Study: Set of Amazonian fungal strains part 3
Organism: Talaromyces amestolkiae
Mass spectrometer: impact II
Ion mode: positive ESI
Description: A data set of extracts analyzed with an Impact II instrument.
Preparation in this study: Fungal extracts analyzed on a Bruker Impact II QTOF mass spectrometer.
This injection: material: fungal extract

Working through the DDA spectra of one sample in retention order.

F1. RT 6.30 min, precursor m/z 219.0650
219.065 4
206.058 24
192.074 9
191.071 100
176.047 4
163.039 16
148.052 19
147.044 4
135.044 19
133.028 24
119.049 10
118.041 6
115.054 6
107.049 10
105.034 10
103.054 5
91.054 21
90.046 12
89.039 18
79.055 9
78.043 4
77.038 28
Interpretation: Ion formula C12H11O4+; adduct and structure open.
Fragment ions: 219.065 precursor | 206.058 C11H10O4+• | 191.071 C11H11O3+ | 163.039 C9H7O3+ | 148.052 C9H8O2+• | 147.044 C9H7O2+ | 135.044 C8H7O2+ | 133.028 C8H5O2+ | 119.049 C8H7O+ | 115.054 C9H7+ | 107.049 C7H7O+ | 105.034 C7H5O+ | 103.054 C8H7+ | 91.054 C7H7+ | 90.046 C7H6+• | 89.039 C7H5+ | 79.055 C6H7+ | 77.038 C6H5+

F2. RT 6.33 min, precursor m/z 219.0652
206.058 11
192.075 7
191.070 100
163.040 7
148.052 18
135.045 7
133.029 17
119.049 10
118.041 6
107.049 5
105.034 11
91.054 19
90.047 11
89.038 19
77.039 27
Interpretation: Ion formula C12H11O4+; adduct and structure open.
Fragment ions: 206.058 C11H10O4+• | 191.070 C11H11O3+ | 163.040 C9H7O3+ | 148.052 C9H8O2+• | 133.029 C8H5O2+ | 119.049 C8H7O+ | 107.049 C7H7O+ | 105.034 C7H5O+ | 91.054 C7H7+ | 90.047 C7H6+• | 89.038 C7H5+ | 77.039 C6H5+

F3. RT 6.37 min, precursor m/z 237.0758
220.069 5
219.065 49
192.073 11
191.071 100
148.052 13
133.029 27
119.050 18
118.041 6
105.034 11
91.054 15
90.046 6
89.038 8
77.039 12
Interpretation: C12H13O5+; most likely C12H12O5 as [M+H]+. No structure assigned.
Fragment ions: 219.065 C12H11O4+ | 191.071 C11H11O3+ | 148.052 C9H8O2+• | 133.029 C8H5O2+ | 119.050 C8H7O+ | 105.034 C7H5O+ | 91.054 C7H7+ | 89.038 C7H5+ | 77.039 C6H5+

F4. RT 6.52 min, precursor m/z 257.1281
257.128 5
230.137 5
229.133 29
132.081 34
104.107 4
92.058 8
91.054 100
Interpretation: Ion formula C15H17N2O2+; adduct and structure open.
Fragment ions: 257.128 precursor | 229.133 C14H17N2O+ | 132.081 C9H10N+ | 91.054 C7H7+

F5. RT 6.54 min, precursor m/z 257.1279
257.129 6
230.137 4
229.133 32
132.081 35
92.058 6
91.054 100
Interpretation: Ion formula C15H17N2O2+; adduct and structure open.
Fragment ions: 257.129 precursor | 229.133 C14H17N2O+ | 132.081 C9H10N+ | 91.054 C7H7+

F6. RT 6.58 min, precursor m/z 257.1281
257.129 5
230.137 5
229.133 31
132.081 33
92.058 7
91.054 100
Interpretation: Ion formula C15H17N2O2+; adduct and structure open.
Fragment ions: 257.129 precursor | 229.133 C14H17N2O+ | 132.081 C9H10N+ | 91.054 C7H7+

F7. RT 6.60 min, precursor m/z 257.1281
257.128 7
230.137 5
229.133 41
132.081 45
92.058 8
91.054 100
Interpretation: Ion formula C15H17N2O2+; adduct and structure open.
Fragment ions: 257.128 precursor | 229.133 C14H17N2O+ | 132.081 C9H10N+ | 91.054 C7H7+

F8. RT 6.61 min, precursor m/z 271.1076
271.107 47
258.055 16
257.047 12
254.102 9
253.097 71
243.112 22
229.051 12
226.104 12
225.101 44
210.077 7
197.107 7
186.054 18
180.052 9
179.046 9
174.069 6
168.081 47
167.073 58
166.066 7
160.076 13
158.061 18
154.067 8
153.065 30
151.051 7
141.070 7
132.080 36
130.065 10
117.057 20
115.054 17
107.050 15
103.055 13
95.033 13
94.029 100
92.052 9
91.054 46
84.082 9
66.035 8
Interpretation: C15H15N2O3+; most likely C15H14N2O3 as [M+H]+. No structure assigned.
Fragment ions: 271.107 precursor | 253.097 C15H13N2O2+ | 243.112 C14H15N2O2+ | 197.107 C13H13N2+ | 179.046 C8H7N2O3+ | 168.081 C12H10N+ | 167.073 C12H9N+• | 166.066 C12H8N+ | 160.076 C10H10NO+ | 158.061 C10H8NO+ | 153.065 C7H9N2O2+ | 151.051 C7H7N2O2+ | 141.070 C11H9+ | 132.080 C9H10N+ | 130.065 C9H8N+ | 117.057 C8H7N+• | 115.054 C9H7+ | 103.055 C8H7+ | 94.029 C5H4NO+ | 91.054 C7H7+ | 66.035 C4H4N+

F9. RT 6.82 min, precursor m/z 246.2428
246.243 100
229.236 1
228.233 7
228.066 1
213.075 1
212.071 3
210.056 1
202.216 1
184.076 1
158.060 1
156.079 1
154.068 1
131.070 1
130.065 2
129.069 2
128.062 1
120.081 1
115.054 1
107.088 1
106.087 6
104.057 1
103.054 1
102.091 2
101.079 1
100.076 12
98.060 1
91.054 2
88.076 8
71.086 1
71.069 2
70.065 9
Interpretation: Ion formula C14H32NO2+; adduct and structure open.
Fragment ions: 246.243 precursor | 228.233 C14H30NO+ | 202.216 C12H28NO+ | 71.086 C5H11+

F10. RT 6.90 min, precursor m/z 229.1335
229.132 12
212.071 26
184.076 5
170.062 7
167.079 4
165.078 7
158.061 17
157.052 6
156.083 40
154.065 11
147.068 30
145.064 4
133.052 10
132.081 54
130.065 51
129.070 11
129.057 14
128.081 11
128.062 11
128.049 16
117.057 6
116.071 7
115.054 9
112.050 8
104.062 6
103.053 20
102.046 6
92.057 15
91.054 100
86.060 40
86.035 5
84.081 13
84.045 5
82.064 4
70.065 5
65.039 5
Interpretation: Ion formula C14H17N2O+; adduct and structure open.
Fragment ions: 229.132 precursor | 184.076 C12H10NO+ | 158.061 C10H8NO+ | 154.065 C11H8N+ | 147.068 C9H9NO+• | 145.064 C10H9O+ | 132.081 C9H10N+ | 130.065 C9H8N+ | 129.070 C10H9+ | 129.057 C9H7N+• | 128.062 C10H8+• | 128.049 C9H6N+ | 115.054 C9H7+ | 103.053 C8H7+ | 91.054 C7H7+ | 86.060 C4H8NO+ | 84.081 C5H10N+ | 84.045 C4H6NO+ | 70.065 C4H8N+ | 65.039 C5H5+

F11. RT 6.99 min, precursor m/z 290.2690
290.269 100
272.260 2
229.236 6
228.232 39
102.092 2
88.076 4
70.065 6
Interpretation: C16H36NO3+; most likely C16H35NO3 as [M+H]+. No structure assigned.
Fragment ions: 290.269 precursor | 272.260 C16H34NO2+ | 228.232 C14H30NO+ | 102.092 C5H12NO+ | 88.076 C4H10NO+ | 70.065 C4H8N+
Candidates for C16H35NO3 [M+H]+, with the chance of each: N,N-bis(2-hydroxyethyl)dodecan-1-amine oxide, CCCCCCCCCCCC[N+]([O-])(CCO)CCO: 0.23 | 2-[decyl-[2-(2-hydroxyethoxy)ethyl]amino]ethanol, CCCCCCCCCCN(CCO)CCOCCO: 0.21 | 1-[bis(2-hydroxyethyl)amino]dodecan-2-ol, CCCCCCCCCCC(O)CN(CCO)CCO: 0.05 | not listed: 0.51

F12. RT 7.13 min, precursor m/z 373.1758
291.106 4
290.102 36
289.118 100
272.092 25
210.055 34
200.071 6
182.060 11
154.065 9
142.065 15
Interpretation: C20H25N2O5+; most likely C20H24N2O5 as [M+H]+. No structure assigned.
Fragment ions: 290.102 C15H16NO5+ | 289.118 C15H17N2O4+ | 272.092 C15H14NO4+ | 210.055 C13H8NO2+ | 200.071 C12H10NO2+ | 182.060 C12H8NO+ | 154.065 C11H8N+ | 142.065 C10H8N+
Candidates for C20H24N2O5 [M+H]+, with the chance of each: CC(C)CC(=O)NCCn1cc(C(=O)O)c(=O)cc1C(O)c1ccccc1: 0.08 | Penipyridone F, CC(C)CC(=O)NC(=O)c1cn(CCO)c(C(O)c2ccccc2)cc1=O: 0.08 | CC(C)CC(=O)OC(c1ccccc1)c1cc(=O)c(C(N)=O)cn1CCO: 0.06 | not listed: 0.78

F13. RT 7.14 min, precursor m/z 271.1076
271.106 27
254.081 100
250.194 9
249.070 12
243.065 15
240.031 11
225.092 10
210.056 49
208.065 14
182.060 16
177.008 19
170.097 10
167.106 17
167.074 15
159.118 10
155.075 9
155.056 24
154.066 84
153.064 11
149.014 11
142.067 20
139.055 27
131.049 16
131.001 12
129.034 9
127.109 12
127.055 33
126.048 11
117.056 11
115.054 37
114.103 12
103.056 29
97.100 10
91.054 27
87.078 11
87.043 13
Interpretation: Ion formula C15H15N2O3+; adduct and structure open.
Fragment ions: 271.106 precursor | 254.081 C15H12NO3+ | 210.056 C13H8NO2+ | 182.060 C12H8NO+ | 170.097 C12H12N+ | 167.074 C12H9N+• | 154.066 C11H8N+ | 139.055 C11H7+ | 131.049 C9H7O+ | 129.034 C9H5O+ | 127.055 C10H7+ | 115.054 C9H7+ | 91.054 C7H7+

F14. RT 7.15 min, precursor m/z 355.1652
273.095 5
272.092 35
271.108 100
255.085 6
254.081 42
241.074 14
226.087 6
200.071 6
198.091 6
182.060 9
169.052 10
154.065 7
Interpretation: C20H23N2O4+; most likely C20H22N2O4 as [M+H]+. No structure assigned.
Fragment ions: 272.092 C15H14NO4+ | 271.108 C15H15N2O3+ | 254.081 C15H12NO3+ | 241.074 C14H11NO3+• | 226.087 C14H12NO2+ | 200.071 C12H10NO2+ | 198.091 C13H12NO+ | 182.060 C12H8NO+ | 169.052 C11H7NO+• | 154.065 C11H8N+

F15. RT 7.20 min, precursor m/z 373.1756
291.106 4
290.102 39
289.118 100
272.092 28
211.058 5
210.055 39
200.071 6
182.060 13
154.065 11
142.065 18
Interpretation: C20H25N2O5+; most likely C20H24N2O5 as [M+H]+. No structure assigned. Likely class: Pyridines and derivatives.
Fragment ions: 290.102 C15H16NO5+ | 289.118 C15H17N2O4+ | 272.092 C15H14NO4+ | 210.055 C13H8NO2+ | 200.071 C12H10NO2+ | 182.060 C12H8NO+ | 154.065 C11H8N+ | 142.065 C10H8N+
Candidates for C20H24N2O5 [M+H]+, with the chance of each: CC(C)CC(=O)NCCn1cc(C(=O)O)c(=O)cc1C(O)c1ccccc1: 0.08 | Penipyridone F, CC(C)CC(=O)NC(=O)c1cn(CCO)c(C(O)c2ccccc2)cc1=O: 0.08 | CC(C)CC(=O)OC(c1ccccc1)c1cc(=O)c(C(N)=O)cn1CCO: 0.06 | not listed: 0.78

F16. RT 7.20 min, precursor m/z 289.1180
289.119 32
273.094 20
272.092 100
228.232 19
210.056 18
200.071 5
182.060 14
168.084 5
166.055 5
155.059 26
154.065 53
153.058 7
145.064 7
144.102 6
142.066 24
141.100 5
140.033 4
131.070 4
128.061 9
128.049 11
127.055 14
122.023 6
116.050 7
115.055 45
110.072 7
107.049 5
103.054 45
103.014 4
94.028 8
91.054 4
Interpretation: Ion formula C15H17N2O4+; adduct and structure open.
Fragment ions: 289.119 precursor | 272.092 C15H14NO4+ | 200.071 C12H10NO2+ | 182.060 C12H8NO+ | 154.065 C11H8N+ | 142.066 C10H8N+ | 140.033 C6H6NO3+ | 131.070 C6H11O3+ | 128.049 C9H6N+ | 127.055 C10H7+ | 122.023 C6H4NO2+ | 116.050 C8H6N+ | 115.055 C9H7+ | 107.049 C7H7O+ | 103.054 C8H7+ | 103.014 C2H3N2O3+ | 94.028 C5H4NO+ | 91.054 C7H7+

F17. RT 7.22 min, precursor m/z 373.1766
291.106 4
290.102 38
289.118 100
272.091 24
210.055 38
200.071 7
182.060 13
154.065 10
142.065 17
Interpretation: C20H25N2O5+; most likely C20H24N2O5 as [M+H]+. No structure assigned. Likely class: Pyridines and derivatives.
Fragment ions: 290.102 C15H16NO5+ | 289.118 C15H17N2O4+ | 272.091 C15H14NO4+ | 210.055 C13H8NO2+ | 200.071 C12H10NO2+ | 182.060 C12H8NO+ | 154.065 C11H8N+ | 142.065 C10H8N+
Candidates for C20H24N2O5 [M+H]+, with the chance of each: CC(C)CC(=O)NCCn1cc(C(=O)O)c(=O)cc1C(O)c1ccccc1: 0.08 | Penipyridone F, CC(C)CC(=O)NC(=O)c1cn(CCO)c(C(O)c2ccccc2)cc1=O: 0.08 | CC(C)CC(=O)OC(c1ccccc1)c1cc(=O)c(C(N)=O)cn1CCO: 0.06 | not listed: 0.78

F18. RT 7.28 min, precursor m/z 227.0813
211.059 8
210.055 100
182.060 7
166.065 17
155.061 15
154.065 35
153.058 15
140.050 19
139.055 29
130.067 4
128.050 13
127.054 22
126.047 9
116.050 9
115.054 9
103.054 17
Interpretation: Ion formula C13H11N2O2+; adduct and structure open.
Fragment ions: 210.055 C13H8NO2+ | 182.060 C12H8NO+ | 166.065 C12H8N+ | 155.061 C10H7N2+ | 154.065 C11H8N+ | 153.058 C11H7N+• | 140.050 C10H6N+ | 139.055 C11H7+ | 128.050 C9H6N+ | 127.054 C10H7+ | 116.050 C8H6N+ | 115.054 C9H7+ | 103.054 C8H7+
